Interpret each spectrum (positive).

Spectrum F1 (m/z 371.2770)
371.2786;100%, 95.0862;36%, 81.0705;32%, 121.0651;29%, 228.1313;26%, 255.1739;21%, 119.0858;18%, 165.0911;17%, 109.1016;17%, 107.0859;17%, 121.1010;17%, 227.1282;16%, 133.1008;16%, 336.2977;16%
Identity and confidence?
Likely formula C19H40O5 ([M+Na]+, ion C19H40NaO5+). Class: Organooxygen compounds. This ion alone may not settle the call. RT = 640 s.
Peak formulas, by exact mass: 81.0705: C6H9+; 95.0862: C7H11+; 107.0859: C8H11+; 109.1016: C8H13+; 119.0858: C9H11+; 121.0651: C8H9O+; 121.1010: C9H13+; 133.1008: C10H13+; 371.2786: precursor

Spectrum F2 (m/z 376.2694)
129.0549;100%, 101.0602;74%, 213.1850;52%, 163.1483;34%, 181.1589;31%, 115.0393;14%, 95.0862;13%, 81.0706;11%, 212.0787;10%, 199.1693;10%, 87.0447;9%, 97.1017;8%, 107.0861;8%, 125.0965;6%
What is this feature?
Likely formula C19H34O6 ([M+NH4]+, ion C19H38NO6+). Class: Fatty Acyls. RT = 641 s.
Peak formulas, by exact mass: 81.0706: C6H9+; 87.0447: C4H7O2+; 95.0862: C7H11+; 97.1017: C7H13+; 101.0602: C5H9O2+; 107.0861: C8H11+; 115.0393: C5H7O3+; 125.0965: C8H13O+; 129.0549: C6H9O3+; 163.1483: C12H19+; 181.1589: C12H21O+; 199.1693: C12H23O2+; 213.1850: C13H25O2+

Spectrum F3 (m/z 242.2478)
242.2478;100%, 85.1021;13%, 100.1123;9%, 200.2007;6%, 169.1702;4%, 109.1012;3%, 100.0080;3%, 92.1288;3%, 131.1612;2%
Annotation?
Ion formula C15H32NO+; adduct and structure open. RT = 642 s.
Peak formulas, by exact mass: 85.1021: C6H13+; 100.1123: C6H14N+; 109.1012: C8H13+; 200.2007: C12H26NO+; 242.2478: precursor

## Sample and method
Source given for the study: environmental samples
MS platform: Q Exactive
Setting: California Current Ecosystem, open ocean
Material: seawater dissolved organic matter
Extract: solid-phase extraction, PPL cartridge
Data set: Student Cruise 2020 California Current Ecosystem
